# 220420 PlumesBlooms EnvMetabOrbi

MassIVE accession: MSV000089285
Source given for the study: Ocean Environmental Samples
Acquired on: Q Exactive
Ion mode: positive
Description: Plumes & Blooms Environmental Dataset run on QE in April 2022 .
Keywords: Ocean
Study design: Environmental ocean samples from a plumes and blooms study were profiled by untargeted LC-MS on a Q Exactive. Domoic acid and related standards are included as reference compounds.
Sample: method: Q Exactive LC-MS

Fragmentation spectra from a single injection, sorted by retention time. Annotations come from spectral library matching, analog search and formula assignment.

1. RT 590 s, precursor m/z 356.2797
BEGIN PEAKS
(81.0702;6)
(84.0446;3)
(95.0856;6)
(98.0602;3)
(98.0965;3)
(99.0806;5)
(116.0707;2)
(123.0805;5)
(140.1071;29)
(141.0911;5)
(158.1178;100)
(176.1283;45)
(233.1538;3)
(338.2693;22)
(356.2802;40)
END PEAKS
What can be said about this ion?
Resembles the [M+H]+ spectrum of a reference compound (CC(C)CC1NC(=O)CCCCCCCC(C)OC(=O)CC1O, m/z 328.2482); the precursor differs by +C2H4. (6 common, 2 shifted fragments) So [M+H]+ of C20H37NO4. The formula is firmer than the structure.
Peak assignments: 123.0805 = C8H11O+; 140.1071 = C8H14NO+; 158.1178 = C8H16NO2+; 176.1283 = C8H18NO3+; 338.2693 = C20H36NO3+ (H2O lost); 356.2802 = C20H38NO4+ precursor

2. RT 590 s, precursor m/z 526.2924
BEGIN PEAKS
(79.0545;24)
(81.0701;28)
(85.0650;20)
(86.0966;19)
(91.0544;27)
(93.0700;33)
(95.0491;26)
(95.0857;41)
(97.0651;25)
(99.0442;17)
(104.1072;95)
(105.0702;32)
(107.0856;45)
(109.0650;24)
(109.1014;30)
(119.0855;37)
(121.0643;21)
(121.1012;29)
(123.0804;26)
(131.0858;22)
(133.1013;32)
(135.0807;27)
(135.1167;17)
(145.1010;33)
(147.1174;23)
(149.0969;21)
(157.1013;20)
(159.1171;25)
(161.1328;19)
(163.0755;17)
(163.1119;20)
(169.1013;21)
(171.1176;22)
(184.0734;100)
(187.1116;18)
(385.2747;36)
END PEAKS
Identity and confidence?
Ion formula C27H45NO7P+; adduct and structure open. Likely class: Glycerophospholipids.
Peak assignments: 79.0545 = C6H7+; 81.0701 = C6H9+; 85.0650 = C5H9O+; 86.0966 = C5H12N+; 91.0544 = C7H7+; 93.0700 = C7H9+; 95.0491 = C6H7O+; 95.0857 = C7H11+; 97.0651 = C6H9O+; 99.0442 = C5H7O2+; 104.1072 = C5H14NO+; 105.0702 = C8H9+; 107.0856 = C8H11+; 109.0650 = C7H9O+; 109.1014 = C8H13+; 119.0855 = C9H11+; 121.0643 = C8H9O+; 121.1012 = C9H13+; 123.0804 = C8H11O+; 131.0858 = C10H11+; 133.1013 = C10H13+; 135.0807 = C9H11O+; 135.1167 = C10H15+; 145.1010 = C11H13+; 147.1174 = C11H15+; 149.0969 = C10H13O+; 157.1013 = C12H13+; 159.1171 = C12H15+; 161.1328 = C12H17+; 163.0755 = C10H11O2+; 163.1119 = C11H15O+; 169.1013 = C13H13+; 171.1176 = C13H15+; 184.0734 = C5H15NO4P+; 187.1116 = C13H15O+; 385.2747 = C25H37O3+

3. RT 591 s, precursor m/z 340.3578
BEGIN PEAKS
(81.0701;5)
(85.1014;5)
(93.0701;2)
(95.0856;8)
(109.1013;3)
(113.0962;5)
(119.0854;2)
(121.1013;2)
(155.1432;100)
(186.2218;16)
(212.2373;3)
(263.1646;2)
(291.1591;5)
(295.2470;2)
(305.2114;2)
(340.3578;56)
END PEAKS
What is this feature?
Ion formula C22H46NO+; adduct and structure open.
Peak assignments: 81.0701 = C6H9+; 85.1014 = C6H13+; 95.0856 = C7H11+; 113.0962 = C7H13O+; 155.1432 = C10H19O+; 186.2218 = C12H28N+; 340.3578 = C22H46NO+ precursor

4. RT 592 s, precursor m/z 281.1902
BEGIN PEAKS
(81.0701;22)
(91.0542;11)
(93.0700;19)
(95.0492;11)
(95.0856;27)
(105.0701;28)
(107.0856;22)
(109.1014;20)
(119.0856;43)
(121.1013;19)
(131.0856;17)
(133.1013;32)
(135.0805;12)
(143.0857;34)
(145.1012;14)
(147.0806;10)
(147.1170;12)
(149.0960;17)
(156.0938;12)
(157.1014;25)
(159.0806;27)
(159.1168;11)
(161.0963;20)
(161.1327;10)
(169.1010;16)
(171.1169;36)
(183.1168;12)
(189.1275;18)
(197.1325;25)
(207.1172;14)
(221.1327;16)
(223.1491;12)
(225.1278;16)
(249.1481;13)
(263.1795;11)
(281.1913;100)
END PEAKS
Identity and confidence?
Ion formula C20H25O+; adduct and structure open.
Peak assignments: 81.0701 = C6H9+; 91.0542 = C7H7+; 93.0700 = C7H9+; 95.0492 = C6H7O+; 95.0856 = C7H11+; 105.0701 = C8H9+; 107.0856 = C8H11+; 109.1014 = C8H13+; 119.0856 = C9H11+; 121.1013 = C9H13+; 131.0856 = C10H11+; 133.1013 = C10H13+; 135.0805 = C9H11O+; 143.0857 = C11H11+; 145.1012 = C11H13+; 147.0806 = C10H11O+; 147.1170 = C11H15+; 149.0960 = C10H13O+; 156.0938 = C12H12+•; 157.1014 = C12H13+; 159.0806 = C11H11O+; 159.1168 = C12H15+; 161.0963 = C11H13O+; 161.1327 = C12H17+; 169.1010 = C13H13+; 171.1169 = C13H15+; 183.1168 = C14H15+ (C6H10O lost); 189.1275 = C13H17O+ (C7H8 lost); 197.1325 = C15H17+ (C5H8O lost); 207.1172 = C16H15+ (C4H10O lost); 221.1327 = C17H17+ (C3H8O lost); 223.1491 = C17H19+ (C3H6O lost); 225.1278 = C16H17O+ (C4H8 lost); 263.1795 = C20H23+ (H2O lost); 281.1913 = C20H25O+ precursor

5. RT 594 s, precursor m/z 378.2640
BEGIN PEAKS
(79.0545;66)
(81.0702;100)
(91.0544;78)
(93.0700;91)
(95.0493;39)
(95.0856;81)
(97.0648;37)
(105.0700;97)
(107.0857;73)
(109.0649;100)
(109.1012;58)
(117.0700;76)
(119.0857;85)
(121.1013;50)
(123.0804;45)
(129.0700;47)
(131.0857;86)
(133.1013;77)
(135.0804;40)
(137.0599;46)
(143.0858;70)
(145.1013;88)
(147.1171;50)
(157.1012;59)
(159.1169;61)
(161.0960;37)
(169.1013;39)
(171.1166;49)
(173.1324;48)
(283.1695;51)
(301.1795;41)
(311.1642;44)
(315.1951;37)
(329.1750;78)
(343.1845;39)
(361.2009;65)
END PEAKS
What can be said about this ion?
Ion formula C22H36NO4+; adduct and structure open.
Peak assignments: 79.0545 = C6H7+; 81.0702 = C6H9+; 91.0544 = C7H7+; 93.0700 = C7H9+; 95.0493 = C6H7O+; 95.0856 = C7H11+; 97.0648 = C6H9O+; 105.0700 = C8H9+; 107.0857 = C8H11+; 109.0649 = C7H9O+; 109.1012 = C8H13+; 117.0700 = C9H9+; 119.0857 = C9H11+; 121.1013 = C9H13+; 123.0804 = C8H11O+; 129.0700 = C10H9+; 131.0857 = C10H11+; 133.1013 = C10H13+; 135.0804 = C9H11O+; 137.0599 = C8H9O2+; 143.0858 = C11H11+; 145.1013 = C11H13+; 147.1171 = C11H15+; 157.1012 = C12H13+; 159.1169 = C12H15+; 161.0960 = C11H13O+; 169.1013 = C13H13+; 171.1166 = C13H15+; 173.1324 = C13H17+; 283.1695 = C19H23O2+ (C3H13NO2 lost); 301.1795 = C19H25O3+ (C3H11NO lost); 315.1951 = C20H27O3+ (C2H9NO lost)

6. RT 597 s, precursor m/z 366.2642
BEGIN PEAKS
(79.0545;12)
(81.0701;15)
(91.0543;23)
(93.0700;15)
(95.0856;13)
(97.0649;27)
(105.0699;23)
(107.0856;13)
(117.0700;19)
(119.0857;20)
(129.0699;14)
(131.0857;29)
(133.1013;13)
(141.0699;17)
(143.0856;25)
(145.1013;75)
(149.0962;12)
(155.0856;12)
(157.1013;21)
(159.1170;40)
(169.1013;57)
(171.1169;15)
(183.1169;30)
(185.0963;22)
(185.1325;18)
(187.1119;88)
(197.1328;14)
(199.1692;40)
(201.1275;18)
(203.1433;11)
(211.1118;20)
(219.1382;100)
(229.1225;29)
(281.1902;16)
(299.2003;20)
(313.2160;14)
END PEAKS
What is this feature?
Ion C21H36NO4+, likely [M+NH4]+ of C21H32O4; structure open.
Peak assignments: 79.0545 = C6H7+; 81.0701 = C6H9+; 91.0543 = C7H7+; 93.0700 = C7H9+; 95.0856 = C7H11+; 97.0649 = C6H9O+; 105.0699 = C8H9+; 107.0856 = C8H11+; 117.0700 = C9H9+; 119.0857 = C9H11+; 129.0699 = C10H9+; 131.0857 = C10H11+; 133.1013 = C10H13+; 141.0699 = C11H9+; 143.0856 = C11H11+; 145.1013 = C11H13+; 149.0962 = C10H13O+; 155.0856 = C12H11+; 157.1013 = C12H13+; 159.1170 = C12H15+; 169.1013 = C13H13+; 171.1169 = C13H15+; 183.1169 = C14H15+; 185.0963 = C13H13O+; 185.1325 = C14H17+; 187.1119 = C13H15O+; 197.1328 = C15H17+; 199.1692 = C12H23O2+; 201.1275 = C14H17O+; 203.1433 = C14H19O+; 219.1382 = C14H19O2+; 281.1902 = C20H25O+ (CH11NO3 lost); 299.2003 = C20H27O2+ (CH9NO2 lost); 313.2160 = C21H29O2+ (2 H2O + NH3 lost)

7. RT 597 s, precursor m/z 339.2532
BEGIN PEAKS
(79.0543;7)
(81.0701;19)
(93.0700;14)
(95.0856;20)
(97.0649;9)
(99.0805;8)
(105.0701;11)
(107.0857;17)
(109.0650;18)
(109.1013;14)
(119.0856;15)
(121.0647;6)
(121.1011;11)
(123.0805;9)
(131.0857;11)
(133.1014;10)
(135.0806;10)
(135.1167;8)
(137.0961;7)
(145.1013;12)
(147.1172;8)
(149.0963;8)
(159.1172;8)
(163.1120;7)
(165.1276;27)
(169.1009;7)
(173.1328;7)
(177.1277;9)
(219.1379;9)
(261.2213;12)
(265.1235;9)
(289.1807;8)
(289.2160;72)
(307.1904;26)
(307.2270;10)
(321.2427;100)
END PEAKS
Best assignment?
Ion formula C20H35O4+; adduct and structure open.
Peak assignments: 79.0543 = C6H7+; 81.0701 = C6H9+; 93.0700 = C7H9+; 95.0856 = C7H11+; 97.0649 = C6H9O+; 99.0805 = C6H11O+; 105.0701 = C8H9+; 107.0857 = C8H11+; 109.0650 = C7H9O+; 109.1013 = C8H13+; 119.0856 = C9H11+; 121.0647 = C8H9O+; 121.1011 = C9H13+; 123.0805 = C8H11O+; 131.0857 = C10H11+; 133.1014 = C10H13+; 135.0806 = C9H11O+; 135.1167 = C10H15+; 137.0961 = C9H13O+; 145.1013 = C11H13+; 147.1172 = C11H15+; 149.0963 = C10H13O+; 159.1172 = C12H15+; 163.1120 = C11H15O+; 165.1276 = C11H17O+; 169.1009 = C13H13+; 173.1328 = C13H17+; 177.1277 = C12H17O+; 261.2213 = C18H29O+ (C2H6O3 lost); 289.2160 = C19H29O2+ (CH6O2 lost); 307.2270 = C19H31O3+ (CH4O lost); 321.2427 = C20H33O3+ (H2O lost)

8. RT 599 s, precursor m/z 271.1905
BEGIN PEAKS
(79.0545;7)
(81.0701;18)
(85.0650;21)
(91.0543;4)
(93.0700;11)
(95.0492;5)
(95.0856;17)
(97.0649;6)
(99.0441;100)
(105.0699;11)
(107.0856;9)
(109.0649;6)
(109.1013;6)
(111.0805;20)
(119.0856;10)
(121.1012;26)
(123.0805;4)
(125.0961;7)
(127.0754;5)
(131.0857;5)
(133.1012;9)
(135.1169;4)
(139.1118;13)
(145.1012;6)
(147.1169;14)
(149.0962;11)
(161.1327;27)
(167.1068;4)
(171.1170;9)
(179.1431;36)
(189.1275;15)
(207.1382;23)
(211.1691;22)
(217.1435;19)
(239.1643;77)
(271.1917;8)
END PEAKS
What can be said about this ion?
Ion C15H27O4+, likely [M+H]+ of C15H26O4; structure open.
Peak assignments: 79.0545 = C6H7+; 81.0701 = C6H9+; 85.0650 = C5H9O+; 91.0543 = C7H7+; 93.0700 = C7H9+; 95.0492 = C6H7O+; 95.0856 = C7H11+; 97.0649 = C6H9O+; 99.0441 = C5H7O2+; 105.0699 = C8H9+; 107.0856 = C8H11+; 109.0649 = C7H9O+; 109.1013 = C8H13+; 111.0805 = C7H11O+; 119.0856 = C9H11+; 121.1012 = C9H13+; 123.0805 = C8H11O+; 125.0961 = C8H13O+; 127.0754 = C7H11O2+; 131.0857 = C10H11+; 133.1012 = C10H13+; 135.1169 = C10H15+; 139.1118 = C9H15O+; 145.1012 = C11H13+; 147.1169 = C11H15+; 149.0962 = C10H13O+; 161.1327 = C12H17+; 167.1068 = C10H15O2+; 171.1170 = C13H15+; 179.1431 = C12H19O+ (C3H8O3 lost); 189.1275 = C13H17O+ (C2H10O3 lost); 207.1382 = C13H19O2+ (C2H8O2 lost); 211.1691 = C13H23O2+ (C2H4O2 lost); 217.1435 = C11H21O4+ (C4H6 lost); 239.1643 = C14H23O3+ (CH4O lost); 271.1917 = C15H27O4+ precursor

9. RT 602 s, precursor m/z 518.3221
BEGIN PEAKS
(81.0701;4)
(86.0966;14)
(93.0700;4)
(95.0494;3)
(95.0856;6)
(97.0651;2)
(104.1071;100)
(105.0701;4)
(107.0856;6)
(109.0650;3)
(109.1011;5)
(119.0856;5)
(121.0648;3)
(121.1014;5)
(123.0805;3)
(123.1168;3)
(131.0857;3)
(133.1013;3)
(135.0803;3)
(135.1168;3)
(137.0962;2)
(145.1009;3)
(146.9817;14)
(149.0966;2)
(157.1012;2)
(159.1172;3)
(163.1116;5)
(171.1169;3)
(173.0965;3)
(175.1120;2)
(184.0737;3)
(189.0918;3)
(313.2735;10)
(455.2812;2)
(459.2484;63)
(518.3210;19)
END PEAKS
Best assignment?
Level 3: C24H50NO7P | [M+Na]+ | LPC 16:0 or isomer. Compound class: lysophosphatidylcholine.
Peak assignments: 81.0701 = C6H9+; 86.0966 = C5H12N+; 95.0856 = C7H11+; 104.1071 = C5H14NO+; 109.1011 = C8H13+; 146.9817 = C2H5NaO4P+; 313.2735 = C19H37O3+; 459.2484 = C21H41NaO7P+ (C3H9N lost); 518.3210 = C24H50NNaO7P+ precursor

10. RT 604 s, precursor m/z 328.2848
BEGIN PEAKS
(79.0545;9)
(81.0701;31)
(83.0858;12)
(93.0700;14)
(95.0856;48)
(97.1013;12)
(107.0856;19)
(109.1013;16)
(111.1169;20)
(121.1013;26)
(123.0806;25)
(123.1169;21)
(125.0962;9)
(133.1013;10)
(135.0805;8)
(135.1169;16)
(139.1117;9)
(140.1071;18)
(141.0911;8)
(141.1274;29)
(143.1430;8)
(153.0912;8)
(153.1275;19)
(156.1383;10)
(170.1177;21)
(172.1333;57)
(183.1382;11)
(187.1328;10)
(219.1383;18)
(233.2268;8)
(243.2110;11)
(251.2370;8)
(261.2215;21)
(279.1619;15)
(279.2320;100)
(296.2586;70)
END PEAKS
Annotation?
Ion formula C19H38NO3+; adduct and structure open.
Peak assignments: 79.0545 = C6H7+; 81.0701 = C6H9+; 83.0858 = C6H11+; 93.0700 = C7H9+; 95.0856 = C7H11+; 97.1013 = C7H13+; 107.0856 = C8H11+; 109.1013 = C8H13+; 111.1169 = C8H15+; 121.1013 = C9H13+; 123.0806 = C8H11O+; 123.1169 = C9H15+; 125.0962 = C8H13O+; 133.1013 = C10H13+; 135.0805 = C9H11O+; 135.1169 = C10H15+; 139.1117 = C9H15O+; 140.1071 = C8H14NO+; 141.0911 = C8H13O2+; 141.1274 = C9H17O+; 143.1430 = C9H19O+; 153.0912 = C9H13O2+; 153.1275 = C10H17O+; 156.1383 = C9H18NO+; 170.1177 = C9H16NO2+; 172.1333 = C9H18NO2+; 183.1382 = C11H19O2+; 187.1328 = C10H19O3+; 233.2268 = C17H29+ (C2H9NO3 lost); 243.2110 = C18H27+ (CH11NO3 lost); 251.2370 = C17H31O+ (C2H7NO2 lost); 261.2215 = C18H29O+ (CH9NO2 lost); 279.2320 = C18H31O2+ (CH7NO lost); 296.2586 = C18H34NO2+ (CH4O lost)

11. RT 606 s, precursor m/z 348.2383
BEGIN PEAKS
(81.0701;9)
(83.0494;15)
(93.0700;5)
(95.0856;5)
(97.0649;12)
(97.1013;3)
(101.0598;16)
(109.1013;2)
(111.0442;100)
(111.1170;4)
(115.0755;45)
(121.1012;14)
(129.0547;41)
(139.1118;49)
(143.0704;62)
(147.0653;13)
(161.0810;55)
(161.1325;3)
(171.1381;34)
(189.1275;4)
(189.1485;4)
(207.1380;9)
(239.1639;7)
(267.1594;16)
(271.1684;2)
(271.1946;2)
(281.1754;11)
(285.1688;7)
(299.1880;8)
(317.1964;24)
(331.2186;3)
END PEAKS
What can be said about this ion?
Ion C17H34NO6+, likely [M+NH4]+ of C17H30O6; structure open. Likely class: Fatty Acyls.
Peak assignments: 81.0701 = C6H9+; 83.0494 = C5H7O+; 93.0700 = C7H9+; 95.0856 = C7H11+; 97.0649 = C6H9O+; 101.0598 = C5H9O2+; 111.0442 = C6H7O2+; 111.1170 = C8H15+; 115.0755 = C6H11O2+; 121.1012 = C9H13+; 129.0547 = C6H9O3+; 139.1118 = C9H15O+; 143.0704 = C7H11O3+; 147.0653 = C6H11O4+; 161.0810 = C7H13O4+; 171.1381 = C10H19O2+; 239.1639 = C14H23O3+; 267.1594 = C15H23O4+ (C2H11NO2 lost); 281.1754 = C16H25O4+ (CH9NO2 lost); 317.1964 = C16H29O6+ (CH5N lost)

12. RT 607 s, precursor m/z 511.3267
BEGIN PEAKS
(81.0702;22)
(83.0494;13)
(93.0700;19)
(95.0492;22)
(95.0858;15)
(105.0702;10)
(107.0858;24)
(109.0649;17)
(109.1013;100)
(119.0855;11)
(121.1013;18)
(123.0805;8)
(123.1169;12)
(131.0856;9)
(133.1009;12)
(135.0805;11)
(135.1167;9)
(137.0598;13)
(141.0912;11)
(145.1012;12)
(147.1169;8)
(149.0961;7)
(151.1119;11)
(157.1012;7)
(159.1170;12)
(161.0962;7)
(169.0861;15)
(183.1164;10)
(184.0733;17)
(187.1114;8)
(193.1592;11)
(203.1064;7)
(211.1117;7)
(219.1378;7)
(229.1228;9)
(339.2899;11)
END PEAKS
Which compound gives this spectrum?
Ion C28H47O8+, likely [M+H]+ of C28H46O8; structure open.
Peak assignments: 81.0702 = C6H9+; 83.0494 = C5H7O+; 93.0700 = C7H9+; 95.0492 = C6H7O+; 95.0858 = C7H11+; 105.0702 = C8H9+; 107.0858 = C8H11+; 109.0649 = C7H9O+; 109.1013 = C8H13+; 119.0855 = C9H11+; 121.1013 = C9H13+; 123.0805 = C8H11O+; 123.1169 = C9H15+; 131.0856 = C10H11+; 133.1009 = C10H13+; 135.0805 = C9H11O+; 135.1167 = C10H15+; 137.0598 = C8H9O2+; 141.0912 = C8H13O2+; 145.1012 = C11H13+; 147.1169 = C11H15+; 149.0961 = C10H13O+; 151.1119 = C10H15O+; 157.1012 = C12H13+; 159.1170 = C12H15+; 161.0962 = C11H13O+; 169.0861 = C9H13O3+; 183.1164 = C14H15+; 184.0733 = C9H12O4+•; 187.1114 = C13H15O+; 193.1592 = C13H21O+; 203.1064 = C13H15O2+; 211.1117 = C15H15O+; 219.1378 = C14H19O2+; 229.1228 = C15H17O2+; 339.2899 = C21H39O3+

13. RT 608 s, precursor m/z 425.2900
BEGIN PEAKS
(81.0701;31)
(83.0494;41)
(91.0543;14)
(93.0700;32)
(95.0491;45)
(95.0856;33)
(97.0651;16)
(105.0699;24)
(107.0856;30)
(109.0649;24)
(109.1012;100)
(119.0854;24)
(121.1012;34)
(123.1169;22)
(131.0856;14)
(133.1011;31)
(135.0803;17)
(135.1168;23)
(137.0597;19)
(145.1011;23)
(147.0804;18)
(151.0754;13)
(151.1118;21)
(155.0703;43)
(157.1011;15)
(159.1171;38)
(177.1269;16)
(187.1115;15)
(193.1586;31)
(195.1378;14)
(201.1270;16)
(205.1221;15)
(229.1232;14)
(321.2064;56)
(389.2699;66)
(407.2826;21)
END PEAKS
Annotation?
Ion formula C24H41O6+; adduct and structure open.
Peak assignments: 81.0701 = C6H9+; 83.0494 = C5H7O+; 91.0543 = C7H7+; 93.0700 = C7H9+; 95.0491 = C6H7O+; 95.0856 = C7H11+; 97.0651 = C6H9O+; 105.0699 = C8H9+; 107.0856 = C8H11+; 109.0649 = C7H9O+; 109.1012 = C8H13+; 119.0854 = C9H11+; 121.1012 = C9H13+; 123.1169 = C9H15+; 131.0856 = C10H11+; 133.1011 = C10H13+; 135.0803 = C9H11O+; 135.1168 = C10H15+; 137.0597 = C8H9O2+; 145.1011 = C11H13+; 147.0804 = C10H11O+; 151.0754 = C9H11O2+; 151.1118 = C10H15O+; 155.0703 = C8H11O3+; 157.1011 = C12H13+; 159.1171 = C12H15+; 177.1269 = C12H17O+; 187.1115 = C13H15O+; 193.1586 = C13H21O+; 195.1378 = C12H19O2+; 201.1270 = C14H17O+; 205.1221 = C13H17O2+; 229.1232 = C15H17O2+; 321.2064 = C19H29O4+; 389.2699 = C24H37O4+ (2 H2O lost)

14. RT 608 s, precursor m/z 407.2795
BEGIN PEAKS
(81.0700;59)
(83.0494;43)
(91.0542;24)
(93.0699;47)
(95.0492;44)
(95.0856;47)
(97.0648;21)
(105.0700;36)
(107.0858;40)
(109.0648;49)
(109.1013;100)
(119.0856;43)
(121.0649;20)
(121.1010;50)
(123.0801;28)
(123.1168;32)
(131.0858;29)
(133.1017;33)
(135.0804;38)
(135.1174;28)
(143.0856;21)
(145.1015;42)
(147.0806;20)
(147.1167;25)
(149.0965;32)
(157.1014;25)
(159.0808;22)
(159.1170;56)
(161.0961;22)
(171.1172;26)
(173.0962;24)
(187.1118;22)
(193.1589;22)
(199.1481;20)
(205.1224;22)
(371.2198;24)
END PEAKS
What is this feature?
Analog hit: 5-(4-acetyloxy-3-hydroxy-2,5,5,8a-tetramethyl-3,4,4a,6,7,8-hexahydronaphthalen-1-yl)-3-methylpentanoic acid | CC(=O)OC1C(O)C(C)=C(CCC(C)CC(=O)O)C2(C)CCCC(C)(C)C12 | [M+H]+ | delta +26.0157 | +C2H2. (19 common, 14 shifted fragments) Ion C24H39O5+, neutral C24H38O5. Treat the relationship as a lead only. Co-elutes with 13, which gives this ion as a fragment: possibly formed in the source.
Peak assignments: 81.0700 = C6H9+; 91.0542 = C7H7+; 93.0699 = C7H9+; 95.0492 = C6H7O+; 95.0856 = C7H11+; 97.0648 = C6H9O+; 105.0700 = C8H9+; 107.0858 = C8H11+; 109.0648 = C7H9O+; 109.1013 = C8H13+; 119.0856 = C9H11+; 121.0649 = C8H9O+; 121.1010 = C9H13+; 123.0801 = C8H11O+; 123.1168 = C9H15+; 131.0858 = C10H11+; 133.1017 = C10H13+; 135.0804 = C9H11O+; 135.1174 = C10H15+; 143.0856 = C11H11+; 145.1015 = C11H13+; 147.0806 = C10H11O+; 147.1167 = C11H15+; 149.0965 = C10H13O+; 157.1014 = C12H13+; 159.1170 = C12H15+; 161.0961 = C11H13O+; 171.1172 = C13H15+; 173.0962 = C12H13O+; 187.1118 = C13H15O+

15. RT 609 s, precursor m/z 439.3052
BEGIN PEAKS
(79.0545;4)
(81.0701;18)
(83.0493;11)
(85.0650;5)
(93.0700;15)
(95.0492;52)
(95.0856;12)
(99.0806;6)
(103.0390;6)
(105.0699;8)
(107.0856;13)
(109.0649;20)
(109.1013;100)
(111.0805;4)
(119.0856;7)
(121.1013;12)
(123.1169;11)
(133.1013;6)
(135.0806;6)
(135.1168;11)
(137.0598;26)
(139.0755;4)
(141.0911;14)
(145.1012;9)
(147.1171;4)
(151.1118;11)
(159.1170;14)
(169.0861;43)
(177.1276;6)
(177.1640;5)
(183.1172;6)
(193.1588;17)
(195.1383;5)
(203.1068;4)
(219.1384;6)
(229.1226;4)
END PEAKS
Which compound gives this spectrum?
Ion C25H43O6+, likely [M+H]+ of C25H42O6; structure open.
Peak assignments: 79.0545 = C6H7+; 81.0701 = C6H9+; 83.0493 = C5H7O+; 85.0650 = C5H9O+; 93.0700 = C7H9+; 95.0492 = C6H7O+; 95.0856 = C7H11+; 99.0806 = C6H11O+; 103.0390 = C4H7O3+; 105.0699 = C8H9+; 107.0856 = C8H11+; 109.0649 = C7H9O+; 109.1013 = C8H13+; 111.0805 = C7H11O+; 119.0856 = C9H11+; 121.1013 = C9H13+; 123.1169 = C9H15+; 133.1013 = C10H13+; 135.0806 = C9H11O+; 135.1168 = C10H15+; 137.0598 = C8H9O2+; 139.0755 = C8H11O2+; 141.0911 = C8H13O2+; 145.1012 = C11H13+; 147.1171 = C11H15+; 151.1118 = C10H15O+; 159.1170 = C12H15+; 169.0861 = C9H13O3+; 177.1276 = C12H17O+; 177.1640 = C13H21+; 183.1172 = C14H15+; 193.1588 = C13H21O+; 195.1383 = C12H19O2+; 203.1068 = C13H15O2+; 219.1384 = C14H19O2+; 229.1226 = C15H17O2+

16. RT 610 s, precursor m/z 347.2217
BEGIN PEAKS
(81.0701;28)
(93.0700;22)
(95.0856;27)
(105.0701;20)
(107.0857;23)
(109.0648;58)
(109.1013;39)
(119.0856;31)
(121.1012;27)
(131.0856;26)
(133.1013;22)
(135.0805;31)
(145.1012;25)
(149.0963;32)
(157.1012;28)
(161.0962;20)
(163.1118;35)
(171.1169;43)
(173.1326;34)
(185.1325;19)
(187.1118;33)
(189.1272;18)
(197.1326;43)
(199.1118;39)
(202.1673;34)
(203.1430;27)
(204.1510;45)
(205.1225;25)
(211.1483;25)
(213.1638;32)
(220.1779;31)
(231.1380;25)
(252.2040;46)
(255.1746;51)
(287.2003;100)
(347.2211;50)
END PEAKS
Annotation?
Ion C21H31O4+, likely [M+H]+ of C21H30O4; structure open.
Peak assignments: 81.0701 = C6H9+; 93.0700 = C7H9+; 95.0856 = C7H11+; 105.0701 = C8H9+; 107.0857 = C8H11+; 109.0648 = C7H9O+; 109.1013 = C8H13+; 119.0856 = C9H11+; 121.1012 = C9H13+; 131.0856 = C10H11+; 133.1013 = C10H13+; 135.0805 = C9H11O+; 145.1012 = C11H13+; 149.0963 = C10H13O+; 157.1012 = C12H13+; 161.0962 = C11H13O+; 163.1118 = C11H15O+; 171.1169 = C13H15+; 173.1326 = C13H17+; 185.1325 = C14H17+; 187.1118 = C13H15O+; 189.1272 = C13H17O+; 197.1326 = C15H17+; 199.1118 = C14H15O+; 203.1430 = C14H19O+; 204.1510 = C14H20O+•; 205.1225 = C13H17O2+; 211.1483 = C16H19+; 213.1638 = C16H21+; 231.1380 = C15H19O2+; 255.1746 = C18H23O+ (C3H8O3 lost); 287.2003 = C19H27O2+ (C2H4O2 lost); 347.2211 = C21H31O4+ precursor

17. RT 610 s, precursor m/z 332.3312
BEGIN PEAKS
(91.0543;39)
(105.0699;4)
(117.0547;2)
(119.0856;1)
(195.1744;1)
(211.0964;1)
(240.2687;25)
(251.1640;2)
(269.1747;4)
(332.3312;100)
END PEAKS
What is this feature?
Benzyl-dimethyl-tetradecylammonium, CCCCCCCCCCCCCC[N+](C)(C)Cc1ccccc1 or a close isomer (C23H42N, [M]+). Likely class: Benzene and substituted derivatives.
Chance of each structure for C23H42N [M]+: Benzyl-dimethyl-tetradecylammonium, CCCCCCCCCCCCCC[N+](C)(C)Cc1ccccc1 93%; none of these 7%
Peak assignments: 91.0543 = C7H7+; 105.0699 = C8H9+; 240.2687 = C16H34N+ (C7H8 lost); 332.3312 = C23H42N+ precursor

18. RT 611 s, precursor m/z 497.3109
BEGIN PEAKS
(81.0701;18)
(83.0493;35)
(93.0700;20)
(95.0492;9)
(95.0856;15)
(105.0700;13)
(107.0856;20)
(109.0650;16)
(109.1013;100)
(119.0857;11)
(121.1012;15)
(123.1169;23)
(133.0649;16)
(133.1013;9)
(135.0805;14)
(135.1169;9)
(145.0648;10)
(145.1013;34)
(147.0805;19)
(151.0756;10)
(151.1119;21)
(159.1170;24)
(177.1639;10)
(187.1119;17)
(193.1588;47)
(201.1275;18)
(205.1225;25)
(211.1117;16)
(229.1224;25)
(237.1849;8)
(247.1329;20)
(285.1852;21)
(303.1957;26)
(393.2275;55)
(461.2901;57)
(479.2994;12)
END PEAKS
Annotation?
Ion formula C27H45O8+; adduct and structure open.
Peak assignments: 81.0701 = C6H9+; 83.0493 = C5H7O+; 93.0700 = C7H9+; 95.0492 = C6H7O+; 95.0856 = C7H11+; 105.0700 = C8H9+; 107.0856 = C8H11+; 109.0650 = C7H9O+; 109.1013 = C8H13+; 119.0857 = C9H11+; 121.1012 = C9H13+; 123.1169 = C9H15+; 133.0649 = C9H9O+; 133.1013 = C10H13+; 135.0805 = C9H11O+; 135.1169 = C10H15+; 145.0648 = C10H9O+; 145.1013 = C11H13+; 147.0805 = C10H11O+; 151.0756 = C9H11O2+; 151.1119 = C10H15O+; 159.1170 = C12H15+; 177.1639 = C13H21+; 187.1119 = C13H15O+; 193.1588 = C13H21O+; 201.1275 = C14H17O+; 205.1225 = C13H17O2+; 211.1117 = C15H15O+; 229.1224 = C15H17O2+; 237.1849 = C15H25O2+; 247.1329 = C15H19O3+; 303.1957 = C19H27O3+; 393.2275 = C22H33O6+; 461.2901 = C27H41O6+ (2 H2O lost); 479.2994 = C27H43O7+ (H2O lost)
